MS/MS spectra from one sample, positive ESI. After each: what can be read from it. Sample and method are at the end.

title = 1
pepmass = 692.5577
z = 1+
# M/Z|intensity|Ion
184.0737|1.000|C5H15NO4P+
185.0766|0.225|
689.5189|0.225|
692.5664|0.146|
550.4917|0.091|C31H69NO4P+ (loss of C7H10O3)
365.4021|0.090|
98.9867|0.089|
549.4780|0.088|
286.3081|0.081|
134.9249|0.078|
145.9355|0.074|
347.2405|0.074|
360.2375|0.069|
380.2514|0.066|
364.2251|0.063|
337.2401|0.062|
482.4146|0.062|
482.5281|0.060|C32H68NO+
347.2942|0.059|C23H39O2+
435.2019|0.059|
186.0830|0.058|
293.1835|0.057|
333.2692|0.057|
124.9056|0.056|
251.2350|0.056|C17H31O+
294.1441|0.056|
315.0963|0.056|
482.3753|0.056|
165.1167|0.054|
285.3435|0.054|
339.2910|0.054|
391.3633|0.054|
411.2847|0.054|C20H44O6P+
630.4352|0.054|
124.9975|0.053|
139.0757|0.053|C8H11O2+
Level 3: PC O-30:0 | C38H78NO7P | [M+H]+. Eluted at 9.5 min.

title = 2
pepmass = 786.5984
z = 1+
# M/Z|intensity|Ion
184.0749|1.000|C12H10NO+
605.5485|0.809|C39H73O4+ (loss of C5H12NO4P)
603.5340|0.368|C39H71O4+ (loss of C5H14NO4P)
606.5571|0.131|
339.2905|0.082|C21H39O3+
604.5358|0.073|
352.2879|0.071|
315.1932|0.058|
83.0895|0.057|
104.0557|0.057|
337.2704|0.057|
378.1883|0.057|
177.1628|0.056|C13H21+
95.0882|0.053|
372.1588|0.053|
440.2426|0.053|C19H39NO8P+
605.2572|0.053|
605.6583|0.052|C42H85O+ (loss of C2NO7P)
164.9200|0.051|
353.1646|0.050|
602.5287|0.050|
168.0001|0.049|
341.3054|0.049|C21H41O3+
387.2139|0.049|
606.6212|0.049|
109.1038|0.048|
786.6038|0.048|C44H85NO8P+ precursor
85.1012|0.047|C6H13+
133.9477|0.047|
293.2075|0.047|
321.2910|0.047|
120.8598|0.046|
154.1281|0.046|
477.2766|0.045|
165.0298|0.045|
524.3146|0.045|
Level 3: PC 36:2 | C44H84NO8P | [M+H]+. Eluted at 7.1 min.

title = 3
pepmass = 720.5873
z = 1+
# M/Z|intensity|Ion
184.0731|1.000|C5H15NO4P+
681.4723|0.195|
359.2494|0.152|
561.5623|0.139|C38H73O2+ (loss of C2H10NO5P)
662.5469|0.135|C37H77NO6P+ (loss of C3H6O)
169.1562|0.126|
185.0944|0.126|C6H18O4P+
583.4999|0.123|
95.0784|0.119|
269.1433|0.117|
273.2188|0.110|
417.2399|0.110|
551.3075|0.110|
266.2552|0.108|
339.2908|0.108|C21H39O3+
551.5035|0.108|C35H67O4+ (loss of C5H16NO3P)
584.5161|0.108|C35H71NO3P+ (loss of C5H12O4)
104.1083|0.105|
186.0856|0.105|
405.2917|0.105|
145.0985|0.103|
228.2047|0.103|
381.3372|0.103|C24H45O3+
350.2973|0.101|
213.0859|0.099|
590.3414|0.099|
185.0743|0.096|
720.5875|0.094|C40H83NO7P+ precursor
376.2806|0.092|
675.4675|0.092|
619.1459|0.090|
278.2856|0.087|C19H36N+
379.2827|0.087|C23H39O4+
577.5015|0.087|
681.5878|0.087|
656.6199|0.085|
Level 3: PC O-32:0 | C40H82NO7P | [M+H]+. Eluted at 13.1 min.

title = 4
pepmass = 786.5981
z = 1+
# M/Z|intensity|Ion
184.0742|1.000|C5H15NO4P+
605.5507|0.969|C39H73O4+ (loss of C5H12NO4P)
603.5366|0.250|
606.5558|0.231|
604.5463|0.129|
185.0777|0.116|
265.2528|0.108|C18H33O+
786.6029|0.103|C44H85NO8P+ precursor
421.2698|0.069|C21H42O6P+
155.0102|0.061|C3H8O5P+
605.6296|0.060|
338.2875|0.056|
446.3316|0.047|
337.2791|0.045|
645.6285|0.041|
274.0961|0.040|
185.1134|0.040|
161.0700|0.039|
352.2855|0.038|
95.0855|0.037|
339.2901|0.037|
135.1189|0.036|
353.1606|0.036|
331.2653|0.035|
336.2222|0.034|
95.9059|0.033|
643.5914|0.033|
99.1161|0.033|
98.9847|0.032|
138.0616|0.032|
521.2737|0.032|
602.5457|0.032|
97.0991|0.032|
409.2352|0.032|
421.1880|0.032|
784.5729|0.032|
Lipid: PC 36:2 (C44H84NO8P, [M+H]+). Sum composition; the individual chains are not resolved. Eluted at 7.6 min.

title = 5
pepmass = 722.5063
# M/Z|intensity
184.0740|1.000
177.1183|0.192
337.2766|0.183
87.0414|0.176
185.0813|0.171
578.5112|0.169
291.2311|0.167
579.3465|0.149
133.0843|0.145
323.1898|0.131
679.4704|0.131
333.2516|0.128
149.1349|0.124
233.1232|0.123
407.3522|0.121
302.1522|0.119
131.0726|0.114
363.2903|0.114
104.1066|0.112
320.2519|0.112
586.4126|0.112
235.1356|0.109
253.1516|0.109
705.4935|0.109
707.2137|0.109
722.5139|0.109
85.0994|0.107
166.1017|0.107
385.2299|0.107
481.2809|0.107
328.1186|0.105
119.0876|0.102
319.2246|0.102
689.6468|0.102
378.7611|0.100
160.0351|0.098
No annotation. Eluted at 7.4 min.

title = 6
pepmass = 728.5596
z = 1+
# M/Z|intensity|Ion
339.2892|1.000|C21H39O3+
340.2902|0.669|
184.0736|0.427|C5H15NO4P+
337.2737|0.239|C21H37O3+
682.5037|0.203|
392.2914|0.192|C20H43NO4P+
390.2734|0.176|C24H38O4+•
313.2717|0.156|C19H37O3+
120.9714|0.152|
725.5261|0.152|
164.0090|0.149|
591.5800|0.144|
417.2450|0.135|
133.0980|0.133|
724.5109|0.129|
292.2985|0.120|C20H38N+
266.2528|0.116|
462.3127|0.113|
589.5579|0.113|C39H73O3+ (loss of C2H6NO4P)
393.2971|0.109|C24H41O4+
306.2968|0.108|
124.0893|0.105|
562.5417|0.104|
681.4868|0.104|
419.2655|0.102|
307.3001|0.101|C21H39O+
206.1107|0.097|
587.5398|0.097|C39H71O3+ (loss of C2H8NO4P)
309.3191|0.095|
726.5339|0.095|
726.6779|0.095|
221.2296|0.093|
191.1749|0.090|
365.2976|0.090|
367.2289|0.086|
466.8257|0.086|
The ion is C41H79NO7P+. Class: Glycerophospholipids. Estimated probability 0.98. Eluted at 13.2 min.

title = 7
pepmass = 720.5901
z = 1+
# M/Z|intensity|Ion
184.0744|1.000|C12H10NO+
718.4307|0.117|
239.2483|0.113|
497.2820|0.113|
125.0000|0.111|C2H6O4P+
720.5844|0.103|C40H83NO7P+ precursor
107.0992|0.089|
605.3853|0.084|
717.4417|0.084|
273.2031|0.081|
718.9182|0.080|
361.2689|0.077|
164.0076|0.076|
254.1743|0.074|C14H24NO3+
286.3052|0.074|
509.2903|0.074|
379.1366|0.073|
497.3476|0.073|
312.1434|0.072|
576.5002|0.072|
679.4480|0.072|
132.0726|0.070|
262.1429|0.069|C15H20NO3+
115.0741|0.068|
152.1554|0.068|
389.3884|0.068|
681.6623|0.065|
717.5331|0.065|
279.2655|0.064|
620.2950|0.064|
175.1106|0.062|C12H15O+
657.4471|0.061|
185.0789|0.060|
221.1436|0.060|
387.1793|0.060|
398.3475|0.058|
Lipid: PC O-32:0 (C40H82NO7P, [M+H]+). Sum composition; the individual chains are not resolved. Eluted at 11.7 min.

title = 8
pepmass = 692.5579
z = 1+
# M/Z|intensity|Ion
184.0732|1.000|C5H15NO4P+
552.5323|0.203|C35H70NO3+ (loss of C3H9O4P)
553.5316|0.159|
185.0767|0.134|
350.2688|0.089|C21H36NO3+
393.2170|0.086|
692.5520|0.084|C38H79NO7P+ precursor
393.2632|0.079|
85.9412|0.065|
616.7344|0.064|
276.1608|0.062|C16H22NO3+
224.0140|0.060|
324.2476|0.060|
393.3474|0.060|C22H50O3P+
403.2732|0.056|
175.1469|0.055|C13H19+
381.2283|0.054|
508.9076|0.054|
689.4048|0.054|
496.2031|0.053|
311.1214|0.052|
337.2241|0.051|
371.1849|0.051|
381.3061|0.051|
393.3004|0.051|
407.3592|0.051|
499.3382|0.051|
333.2434|0.050|C21H33O3+
349.2303|0.050|
551.5182|0.050|
124.0890|0.049|
322.2355|0.049|C19H32NO3+
384.2268|0.048|
164.9351|0.047|
258.2814|0.047|
283.1715|0.047|
[M+H]+ of PC O-30:0, C38H78NO7P (rule-based lipid annotation). Eluted at 7.9 min.

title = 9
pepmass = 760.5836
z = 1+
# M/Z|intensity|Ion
184.0749|1.000|C12H10NO+
577.5148|0.291|C37H69O4+ (loss of C5H14NO4P)
339.2885|0.158|C21H39O3+
185.0785|0.154|
760.5852|0.094|C42H83NO8P+ precursor
620.5706|0.086|C36H79NO4P+ (loss of C6H4O4)
315.2236|0.083|
421.2475|0.081|
578.5312|0.076|C40H68NO+ (loss of C2H15O7P)
272.2606|0.073|
109.1011|0.070|C8H13+
86.0953|0.068|C5H12N+
559.2667|0.068|
649.1797|0.065|
265.2559|0.063|
418.3335|0.062|
419.3139|0.062|
576.5855|0.062|
107.0867|0.060|
271.1694|0.060|C18H23O2+
481.1758|0.060|
216.1118|0.059|
337.2658|0.059|
168.0672|0.058|
388.3414|0.058|C22H46NO4+
458.2579|0.057|
725.4131|0.057|
274.0889|0.056|
304.2841|0.056|C17H38NO3+
521.5086|0.056|
208.9943|0.055|
498.3450|0.055|
366.1513|0.054|
496.1951|0.054|
80.0618|0.053|
264.2613|0.053|
phosphatidylcholine; PC 34:1; C42H82NO8P; [M+H]+. Eluted at 7.1 min.

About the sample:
Study organism: Pseudomonas aeruginosa group
MS platform: maXis
Material: sputum (uncultured)
Data set: WinCF pH Experiments
Repository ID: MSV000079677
